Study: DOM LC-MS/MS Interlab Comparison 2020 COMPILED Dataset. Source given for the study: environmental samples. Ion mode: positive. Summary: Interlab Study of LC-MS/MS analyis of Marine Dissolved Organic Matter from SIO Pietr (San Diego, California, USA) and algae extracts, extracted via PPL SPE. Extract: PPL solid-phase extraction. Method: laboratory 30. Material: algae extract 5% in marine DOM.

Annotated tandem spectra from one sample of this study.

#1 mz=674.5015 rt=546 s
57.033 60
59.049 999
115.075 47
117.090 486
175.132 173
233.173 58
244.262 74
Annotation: [M+NH4]+ of C33H68O12: PPG (11), CC(O)COC(C)COC(C)COC(C)COC(C)COC(C)COC(C)COC(C)COC(C)COC(C)COC(C)CO. Likely class: Organooxygen compounds. Estimated probability 0.94.
Candidates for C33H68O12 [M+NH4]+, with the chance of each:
  PPG (11), CC(O)COC(C)COC(C)COC(C)COC(C)COC(C)COC(C)COC(C)COC(C)COC(C)COC(C)CO: 0.94
  something else: 0.06

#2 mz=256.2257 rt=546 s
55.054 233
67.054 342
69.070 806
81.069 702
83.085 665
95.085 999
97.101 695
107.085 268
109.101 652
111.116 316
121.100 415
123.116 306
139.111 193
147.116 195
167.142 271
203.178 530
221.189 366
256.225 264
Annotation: Ion formula C15H30NO2+; adduct and structure open. Estimated probability 1.00.

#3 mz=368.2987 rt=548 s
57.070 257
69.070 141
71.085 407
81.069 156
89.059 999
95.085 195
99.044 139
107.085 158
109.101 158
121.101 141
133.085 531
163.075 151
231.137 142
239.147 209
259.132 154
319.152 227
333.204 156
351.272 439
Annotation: C18H42NO6+; most likely C18H38O6 as [M+NH4]+. No structure assigned. Likely class: Organooxygen compounds. Estimated probability 0.93.
Candidates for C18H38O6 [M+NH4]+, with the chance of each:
  3,6,9,12,15-Pentaoxatricosan-1-ol, CCCCCCCCOCCOCCOCCOCCOCCO: 0.41
  something else: 0.59

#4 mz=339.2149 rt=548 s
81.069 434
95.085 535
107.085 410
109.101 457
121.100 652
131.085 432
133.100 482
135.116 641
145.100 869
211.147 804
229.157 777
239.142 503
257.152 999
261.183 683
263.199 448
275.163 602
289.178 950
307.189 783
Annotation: Ion formula C19H31O5+; adduct and structure open. Estimated probability 1.00.

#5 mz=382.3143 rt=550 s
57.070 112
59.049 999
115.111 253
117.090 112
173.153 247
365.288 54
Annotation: C19H44NO6+; most likely C19H40O6 as [M+NH4]+. No structure assigned. Likely class: Organooxygen compounds. Estimated probability 0.98.
Candidates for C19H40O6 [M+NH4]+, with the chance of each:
  5,8,11,14-tetramethyl-4,7,10,13,16-pentaoxaicosan-2-ol, CCCCOCC(C)OCC(C)OCC(C)OCC(C)OCC(C)O: 0.21
  CCCCOC(C)COC(C)COC(C)COC(C)COC(C)CO: 0.10
  CC(C)COC(C)COC(C)COC(C)COC(C)COC(C)CO: 0.06
  something else: 0.63

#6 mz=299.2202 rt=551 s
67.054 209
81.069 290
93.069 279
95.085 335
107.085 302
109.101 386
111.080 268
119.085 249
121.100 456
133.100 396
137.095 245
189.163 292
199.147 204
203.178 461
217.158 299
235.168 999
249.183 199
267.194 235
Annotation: C17H31O4+; most likely C17H30O4 as [M+H]+. No structure assigned. Estimated probability 0.90.

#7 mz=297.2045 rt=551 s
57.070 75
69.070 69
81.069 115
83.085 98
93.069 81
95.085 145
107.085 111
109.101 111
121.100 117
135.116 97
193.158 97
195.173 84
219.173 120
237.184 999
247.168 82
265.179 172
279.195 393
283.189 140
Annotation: Ion formula C17H29O4+; adduct and structure open. Estimated probability 0.97.

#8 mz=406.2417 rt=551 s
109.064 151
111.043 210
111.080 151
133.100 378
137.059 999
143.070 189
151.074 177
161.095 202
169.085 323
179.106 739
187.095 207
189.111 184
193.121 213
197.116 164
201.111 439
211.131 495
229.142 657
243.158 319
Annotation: C19H36NO8+; most likely C19H32O8 as [M+NH4]+. No structure assigned. Estimated probability 0.90.

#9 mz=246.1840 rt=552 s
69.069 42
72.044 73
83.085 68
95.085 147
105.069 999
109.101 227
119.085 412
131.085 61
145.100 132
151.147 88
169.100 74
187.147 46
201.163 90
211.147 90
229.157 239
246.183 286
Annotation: Ion formula C16H24NO+; adduct and structure open. Estimated probability 1.00.

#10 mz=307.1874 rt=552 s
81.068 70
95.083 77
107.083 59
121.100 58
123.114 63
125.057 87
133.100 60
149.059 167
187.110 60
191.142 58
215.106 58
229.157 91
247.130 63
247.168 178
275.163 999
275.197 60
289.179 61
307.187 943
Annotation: Ion formula C18H27O4+; adduct and structure open. Estimated probability 1.00.

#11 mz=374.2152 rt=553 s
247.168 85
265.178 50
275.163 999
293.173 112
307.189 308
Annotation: Ion formula C18H32NO7+; adduct and structure open. Estimated probability 0.91.

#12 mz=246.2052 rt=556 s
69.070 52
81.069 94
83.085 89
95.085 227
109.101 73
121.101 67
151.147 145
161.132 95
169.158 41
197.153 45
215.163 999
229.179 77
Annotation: Ion formula C13H28NO3+; adduct and structure open. Estimated probability 1.00.

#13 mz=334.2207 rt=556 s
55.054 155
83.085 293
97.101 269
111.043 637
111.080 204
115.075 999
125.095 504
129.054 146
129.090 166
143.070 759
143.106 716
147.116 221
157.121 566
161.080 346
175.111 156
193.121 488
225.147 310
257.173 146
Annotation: C16H32NO6+; most likely C16H28O6 as [M+NH4]+. No structure assigned. Estimated probability 0.99.

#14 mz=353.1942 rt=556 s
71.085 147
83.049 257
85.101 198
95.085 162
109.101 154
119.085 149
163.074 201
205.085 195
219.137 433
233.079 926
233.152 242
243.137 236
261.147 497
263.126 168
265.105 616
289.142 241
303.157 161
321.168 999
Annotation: C19H29O6+; most likely C19H28O6 as [M+H]+. No structure assigned. Estimated probability 0.93.

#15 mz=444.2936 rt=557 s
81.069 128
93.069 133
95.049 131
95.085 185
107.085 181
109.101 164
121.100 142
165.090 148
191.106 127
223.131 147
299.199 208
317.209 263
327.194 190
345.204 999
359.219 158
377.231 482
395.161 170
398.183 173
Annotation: C23H42NO7+; most likely C23H38O7 as [M+NH4]+. No structure assigned. Estimated probability 0.96.

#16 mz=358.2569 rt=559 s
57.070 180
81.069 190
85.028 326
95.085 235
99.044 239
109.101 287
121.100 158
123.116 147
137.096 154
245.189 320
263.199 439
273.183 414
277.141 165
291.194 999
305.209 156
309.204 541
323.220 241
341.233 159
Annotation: Ion formula C19H36NO5+; adduct and structure open. Estimated probability 1.00.

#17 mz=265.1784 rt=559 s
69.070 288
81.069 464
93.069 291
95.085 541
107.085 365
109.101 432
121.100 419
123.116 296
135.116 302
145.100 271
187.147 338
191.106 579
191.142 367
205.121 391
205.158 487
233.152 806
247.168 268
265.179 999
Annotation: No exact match. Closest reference: 2-Methyl-6-methylidene-9-propan-2-yl-11-oxatricyclo[6.2.1.01,5]undecan-8-ol, C=C1CC2(O)OC3(CC2C(C)C)C(C)CCC13 ([M+H-H2O]+ 219.1743), shifted by +46.0055 (+CH2O2). That gives C16H25O3+. Treat the relationship as a lead only.

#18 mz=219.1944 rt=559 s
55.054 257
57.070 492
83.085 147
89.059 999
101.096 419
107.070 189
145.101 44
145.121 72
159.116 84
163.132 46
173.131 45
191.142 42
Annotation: Ion formula C12H27O3+; adduct and structure open. Likely class: Organooxygen compounds. Estimated probability 1.00.

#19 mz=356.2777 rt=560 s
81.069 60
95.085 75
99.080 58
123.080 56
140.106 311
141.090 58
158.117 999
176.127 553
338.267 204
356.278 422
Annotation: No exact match. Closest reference: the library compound, CC(C)CC1NC(=O)CCCCCCCC(C)OC(=O)CC1O ([M+H]+ 328.2482), shifted by +28.0313 (+C2H4). So [M+H]+ of C20H37NO4. Treat the relationship as a lead only.

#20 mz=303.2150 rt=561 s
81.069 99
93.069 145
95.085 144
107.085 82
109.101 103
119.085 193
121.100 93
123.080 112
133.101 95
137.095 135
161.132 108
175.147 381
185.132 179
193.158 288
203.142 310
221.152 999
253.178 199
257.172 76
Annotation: C16H31O5+; most likely C16H30O5 as [M+H]+. No structure assigned. Estimated probability 1.00.

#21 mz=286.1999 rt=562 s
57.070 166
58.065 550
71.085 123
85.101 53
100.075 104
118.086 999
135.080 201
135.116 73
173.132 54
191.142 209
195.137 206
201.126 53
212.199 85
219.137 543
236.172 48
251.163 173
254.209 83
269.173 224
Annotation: Ion formula C15H28NO4+; adduct and structure open. Estimated probability 0.98.

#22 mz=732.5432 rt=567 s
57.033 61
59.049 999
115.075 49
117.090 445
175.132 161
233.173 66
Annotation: [M+NH4]+ of C36H74O13: PPG (12), CC(O)COC(C)COC(C)COC(C)COC(C)COC(C)COC(C)COC(C)COC(C)COC(C)COC(C)COC(C)CO. Likely class: Organooxygen compounds. Estimated probability 0.95.
Candidates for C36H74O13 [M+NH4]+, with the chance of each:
  PPG (12), CC(O)COC(C)COC(C)COC(C)COC(C)COC(C)COC(C)COC(C)COC(C)COC(C)COC(C)COC(C)CO: 0.95
  something else: 0.05

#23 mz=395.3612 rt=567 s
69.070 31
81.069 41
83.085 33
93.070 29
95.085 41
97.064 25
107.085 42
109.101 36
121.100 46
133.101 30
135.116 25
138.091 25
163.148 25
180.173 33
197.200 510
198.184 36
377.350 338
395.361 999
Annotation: Best ion formula, uncertain: C24H47N2O2+. Estimated probability 0.87.

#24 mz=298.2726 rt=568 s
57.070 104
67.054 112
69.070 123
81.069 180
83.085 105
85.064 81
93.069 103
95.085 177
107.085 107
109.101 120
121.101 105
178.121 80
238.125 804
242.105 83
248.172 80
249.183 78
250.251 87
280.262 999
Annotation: Ion formula C18H36NO2+; adduct and structure open. Estimated probability 1.00.

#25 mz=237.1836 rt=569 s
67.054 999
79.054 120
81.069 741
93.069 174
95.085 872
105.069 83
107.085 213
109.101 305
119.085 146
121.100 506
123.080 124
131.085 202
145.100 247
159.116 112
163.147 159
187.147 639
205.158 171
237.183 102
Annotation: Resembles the [M+H]+ spectrum of FA 18:3 methyl ester (m/z 293.2475); the precursor differs by -C4H8. That gives C15H24O2 ([M+H]+). Suggests C4H8 fewer (shorter chain). The link is tentative.

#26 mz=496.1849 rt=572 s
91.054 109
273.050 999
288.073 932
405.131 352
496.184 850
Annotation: Unknown.

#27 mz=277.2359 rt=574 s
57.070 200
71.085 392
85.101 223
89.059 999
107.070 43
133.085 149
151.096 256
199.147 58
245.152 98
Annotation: C15H33O4+; most likely C15H32O4 as [M+H]+. No structure assigned. Likely class: Organooxygen compounds. Estimated probability 0.99.
Candidates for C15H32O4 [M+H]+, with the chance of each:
  2-[2-(2-nonoxyethoxy)ethoxy]ethanol, CCCCCCCCCOCCOCCOCCO: 0.53
  something else: 0.47

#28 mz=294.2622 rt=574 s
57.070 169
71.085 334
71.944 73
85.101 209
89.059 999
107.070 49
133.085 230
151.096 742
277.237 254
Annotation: C15H36NO4+; most likely C15H32O4 as [M+NH4]+. No structure assigned. Likely class: Organooxygen compounds. Estimated probability 0.97.
Candidates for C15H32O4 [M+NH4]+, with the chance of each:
  2-[2-(2-nonoxyethoxy)ethoxy]ethanol, CCCCCCCCCOCCOCCOCCO: 0.49
  2-[2-[2-(7-methyloctoxy)ethoxy]ethoxy]ethanol, CC(C)CCCCCCOCCOCCOCCO: 0.04
  2-[2-[2-(6-methyloctoxy)ethoxy]ethoxy]ethanol, CCC(C)CCCCCOCCOCCOCCO: 0.04
  something else: 0.43

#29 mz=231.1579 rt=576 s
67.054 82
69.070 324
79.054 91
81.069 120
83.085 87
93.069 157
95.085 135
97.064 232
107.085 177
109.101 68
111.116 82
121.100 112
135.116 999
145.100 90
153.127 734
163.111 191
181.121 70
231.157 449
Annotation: Ion formula C12H23O4+; adduct and structure open. Estimated probability 1.00.
